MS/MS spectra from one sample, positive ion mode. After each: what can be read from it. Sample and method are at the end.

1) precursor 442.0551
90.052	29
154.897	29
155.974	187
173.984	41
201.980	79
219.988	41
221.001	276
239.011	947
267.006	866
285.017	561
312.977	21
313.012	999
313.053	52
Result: No annotation. RT 1.0 min.

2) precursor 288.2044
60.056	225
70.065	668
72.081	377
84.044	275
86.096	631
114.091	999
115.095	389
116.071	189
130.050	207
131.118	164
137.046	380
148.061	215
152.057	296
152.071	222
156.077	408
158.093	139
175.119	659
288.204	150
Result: Ion C12H26N5O3+, likely [M+H]+ of C12H25N5O3; structure open. Class: Carboxylic acids and derivatives. RT 1.1 min.
Peak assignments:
- m/z 288.204 C12H26N5O3+ (precursor)
- m/z 175.119 C6H15N4O2+
- m/z 158.093 C6H12N3O2+
- m/z 156.077 C6H10N3O2+
- m/z 152.071 C8H10NO2+
- m/z 152.057 C5H6N5O+
- m/z 137.046 C5H5N4O+
- m/z 131.118 C6H15N2O+
- m/z 130.050 C5H8NO3+
- m/z 116.071 C5H10NO2+
- m/z 114.091 C6H12NO+
- m/z 86.096 C5H12N+
- m/z 84.044 C4H6NO+
- m/z 72.081 C4H10N+
- m/z 70.065 C4H8N+

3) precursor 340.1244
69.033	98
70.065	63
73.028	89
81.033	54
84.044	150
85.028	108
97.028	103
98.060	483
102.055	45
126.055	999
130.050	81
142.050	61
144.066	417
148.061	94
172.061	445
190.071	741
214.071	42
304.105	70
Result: Ion C12H22NO10+, likely [M+H]+ of C12H21NO10; structure open. RT 1.0 min.
Peak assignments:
- m/z 214.071 C9H12NO5+
- m/z 190.071 C7H12NO5+
- m/z 172.061 C7H10NO4+
- m/z 148.061 C5H10NO4+
- m/z 144.066 C6H10NO3+
- m/z 142.050 C6H8NO3+
- m/z 130.050 C5H8NO3+
- m/z 126.055 C6H8NO2+
- m/z 102.055 C4H8NO2+
- m/z 98.060 C5H8NO+
- m/z 97.028 C5H5O2+
- m/z 85.028 C4H5O2+
- m/z 84.044 C4H6NO+
- m/z 81.033 C5H5O+
- m/z 73.028 C3H5O2+
- m/z 70.065 C4H8N+
- m/z 69.033 C4H5O+

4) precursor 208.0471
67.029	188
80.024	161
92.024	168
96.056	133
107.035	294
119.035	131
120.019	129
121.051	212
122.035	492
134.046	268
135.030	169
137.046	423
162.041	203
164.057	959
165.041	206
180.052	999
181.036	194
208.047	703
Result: Ion C7H6N5O3+, likely [M+H]+ of C7H5N5O3; structure open. RT 0.9 min.
Peak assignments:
- m/z 208.047 C7H6N5O3+ (precursor)
- m/z 181.036 C6H5N4O3+ (loss of HCN)
- m/z 180.052 C6H6N5O2+ (loss of CO)
- m/z 165.041 C6H5N4O2+ (loss of HNCO)
- m/z 164.057 C6H6N5O+ (loss of CO2)
- m/z 162.041 C6H4N5O+ (loss of CH2O2)
- m/z 137.046 C5H5N4O+ (loss of C2HNO2)
- m/z 135.030 C5H3N4O+ (loss of C2H3NO2)
- m/z 134.046 C5H4N5+ (loss of C2H2O3)
- m/z 122.035 C5H4N3O+ (loss of C2H2N2O2)
- m/z 121.051 C5H5N4+ (loss of C2HNO3)
- m/z 119.035 C5H3N4+ (loss of C2H3NO3)
- m/z 107.035 C4H3N4+
- m/z 96.056 C4H6N3+
- m/z 92.024 C4H2N3+
- m/z 80.024 C3H2N3+
- m/z 67.029 C3H3N2+
Possible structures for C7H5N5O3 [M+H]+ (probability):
- Pterin-6-carboxylic acid, N=c1nc(O)c2nc(C(=O)O)cnc2[nH]1 (0.23)
- something else (0.77)

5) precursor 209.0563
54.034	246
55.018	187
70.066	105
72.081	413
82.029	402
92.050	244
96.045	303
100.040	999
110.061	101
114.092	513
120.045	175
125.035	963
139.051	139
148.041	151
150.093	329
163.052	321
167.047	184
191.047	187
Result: Ion formula C9H9N2O4+; adduct and structure open. RT 1.1 min.
Peak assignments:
- m/z 125.035 C5H5N2O2+ (loss of C4H4O2)
- m/z 120.045 C7H6NO+ (loss of C2H3NO3)
- m/z 110.061 C6H8NO+ (loss of C3HNO3)
- m/z 100.040 C4H6NO2+
- m/z 96.045 C5H6NO+
- m/z 92.050 C6H6N+
- m/z 82.029 C4H4NO+
- m/z 55.018 C3H3O+
- m/z 54.034 C3H4N+

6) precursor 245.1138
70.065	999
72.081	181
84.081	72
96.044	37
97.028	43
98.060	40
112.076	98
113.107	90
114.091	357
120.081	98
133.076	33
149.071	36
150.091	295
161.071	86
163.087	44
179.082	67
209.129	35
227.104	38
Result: Tentative composition C10H17N2O5+. RT 1.1 min.
Peak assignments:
- m/z 179.082 C9H11N2O2+ (loss of CH6O3)
- m/z 163.087 C9H11N2O+ (loss of CH6O4)
- m/z 161.071 C9H9N2O+ (loss of CH8O4)
- m/z 150.091 C9H12NO+ (loss of CH5NO4)
- m/z 120.081 C8H10N+
- m/z 114.091 C6H12NO+
- m/z 113.107 C6H13N2+
- m/z 112.076 C6H10NO+
- m/z 97.028 C5H5O2+
- m/z 84.081 C5H10N+
- m/z 72.081 C4H10N+
- m/z 70.065 C4H8N+

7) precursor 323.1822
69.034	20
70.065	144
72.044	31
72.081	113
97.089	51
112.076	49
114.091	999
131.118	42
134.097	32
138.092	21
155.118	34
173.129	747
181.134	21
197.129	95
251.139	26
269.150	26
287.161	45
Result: Formula C13H26N2O7 ([M+H]+), rings plus double bonds: 2. No structure assigned. RT 1.1 min.
Peak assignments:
- m/z 287.161 C13H23N2O5+ (loss of 2 H2O)
- m/z 197.129 C10H17N2O2+
- m/z 173.129 C8H17N2O2+
- m/z 131.118 C6H15N2O+
- m/z 114.091 C6H12NO+
- m/z 112.076 C6H10NO+
- m/z 72.081 C4H10N+
- m/z 70.065 C4H8N+

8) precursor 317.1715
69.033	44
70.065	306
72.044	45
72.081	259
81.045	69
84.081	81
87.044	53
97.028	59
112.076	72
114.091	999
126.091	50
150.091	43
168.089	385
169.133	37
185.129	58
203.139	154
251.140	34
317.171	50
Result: Ion C14H25N2O6+, likely [M+H]+ of C14H24N2O6; structure open. RT 1.1 min.
Peak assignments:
- m/z 317.171 C14H25N2O6+ (precursor)
- m/z 203.139 C9H19N2O3+
- m/z 185.129 C9H17N2O2+
- m/z 168.089 C8H12N2O2+•
- m/z 150.091 C9H12NO+
- m/z 126.091 C7H12NO+
- m/z 114.091 C6H12NO+
- m/z 112.076 C6H10NO+
- m/z 97.028 C5H5O2+
- m/z 87.044 C4H7O2+
- m/z 84.081 C5H10N+
- m/z 81.045 C4H5N2+
- m/z 72.081 C4H10N+
- m/z 72.044 C3H6NO+
- m/z 70.065 C4H8N+
- m/z 69.033 C4H5O+

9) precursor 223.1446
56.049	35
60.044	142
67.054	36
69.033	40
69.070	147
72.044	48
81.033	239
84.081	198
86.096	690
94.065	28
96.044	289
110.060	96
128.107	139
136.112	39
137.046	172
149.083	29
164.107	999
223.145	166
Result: Ion formula C12H19N2O2+; adduct and structure open. RT 0.9 min.
Peak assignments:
- m/z 223.145 C12H19N2O2+ (precursor)
- m/z 164.107 C10H14NO+ (loss of C2H5NO)
- m/z 128.107 C7H14NO+ (loss of C5H5NO)
- m/z 110.060 C6H8NO+
- m/z 96.044 C5H6NO+
- m/z 86.096 C5H12N+
- m/z 84.081 C5H10N+
- m/z 81.033 C5H5O+
- m/z 72.044 C3H6NO+
- m/z 69.070 C5H9+
- m/z 60.044 C2H6NO+

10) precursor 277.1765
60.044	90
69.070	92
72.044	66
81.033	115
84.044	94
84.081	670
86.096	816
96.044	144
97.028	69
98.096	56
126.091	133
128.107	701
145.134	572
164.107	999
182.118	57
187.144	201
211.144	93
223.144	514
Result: Ion C12H25N2O5+, likely [M+H]+ of C12H24N2O5; structure open. RT 0.9 min.
Peak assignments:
- m/z 223.144 C12H19N2O2+ (loss of 3 H2O)
- m/z 211.144 C11H19N2O2+ (loss of CH6O3)
- m/z 187.144 C9H19N2O2+ (loss of C3H6O3)
- m/z 182.118 C10H16NO2+ (loss of C2H9NO3)
- m/z 164.107 C10H14NO+
- m/z 145.134 C7H17N2O+
- m/z 128.107 C7H14NO+
- m/z 126.091 C7H12NO+
- m/z 98.096 C6H12N+
- m/z 97.028 C5H5O2+
- m/z 96.044 C5H6NO+
- m/z 86.096 C5H12N+
- m/z 84.081 C5H10N+
- m/z 84.044 C4H6NO+
- m/z 81.033 C5H5O+
- m/z 72.044 C3H6NO+
- m/z 69.070 C5H9+
- m/z 60.044 C2H6NO+

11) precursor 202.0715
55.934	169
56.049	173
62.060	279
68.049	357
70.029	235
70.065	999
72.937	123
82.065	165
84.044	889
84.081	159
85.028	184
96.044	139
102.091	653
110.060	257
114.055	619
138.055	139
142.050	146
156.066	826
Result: Ion formula C8H12NO5+; adduct and structure open. RT 0.9 min.
Peak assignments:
- m/z 156.066 C7H10NO3+ (loss of CH2O2)
- m/z 142.050 C6H8NO3+ (loss of C2H4O2)
- m/z 138.055 C7H8NO2+ (loss of CH2O2 + H2O)
- m/z 114.055 C5H8NO2+ (loss of C3H4O3)
- m/z 110.060 C6H8NO+ (loss of C2H4O4)
- m/z 102.091 C5H12NO+ (loss of C3O4)
- m/z 96.044 C5H6NO+
- m/z 85.028 C4H5O2+
- m/z 84.081 C5H10N+
- m/z 84.044 C4H6NO+
- m/z 82.065 C5H8N+
- m/z 70.065 C4H8N+
- m/z 70.029 C3H4NO+
- m/z 68.049 C4H6N+
- m/z 62.060 C2H8NO+
- m/z 56.049 C3H6N+
Possible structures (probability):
- 1-(2-carboxyethyl)-5-oxopyrrolidine-2-carboxylic acid, O=C(O)CCN1C(=O)CCC1C(=O)O as [M+H]+ (0.29)
- 2-(1-carboxyethylamino)pentanedioic acid, CC(NC(CCC(=O)O)C(=O)O)C(=O)O as [M+H-H2O]+ (0.04)
- something else (0.67)

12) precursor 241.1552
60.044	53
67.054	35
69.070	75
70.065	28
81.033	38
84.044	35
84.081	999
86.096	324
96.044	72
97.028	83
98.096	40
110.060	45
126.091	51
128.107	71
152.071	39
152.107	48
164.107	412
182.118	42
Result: Ion formula C12H21N2O3+; adduct and structure open. RT 0.9 min.
Peak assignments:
- m/z 182.118 C10H16NO2+ (loss of C2H5NO)
- m/z 164.107 C10H14NO+ (loss of C2H7NO2)
- m/z 152.107 C9H14NO+ (loss of C3H7NO2)
- m/z 128.107 C7H14NO+
- m/z 126.091 C7H12NO+
- m/z 110.060 C6H8NO+
- m/z 97.028 C5H5O2+
- m/z 96.044 C5H6NO+
- m/z 86.096 C5H12N+
- m/z 84.081 C5H10N+
- m/z 69.070 C5H9+
- m/z 60.044 C2H6NO+

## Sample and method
Sample origin: Burkholderia
Instrument: Orbitrap ID-X
Sample: method: Orbitrap ID-X LC-MS/MS; extract: butanol; medium: M20
Data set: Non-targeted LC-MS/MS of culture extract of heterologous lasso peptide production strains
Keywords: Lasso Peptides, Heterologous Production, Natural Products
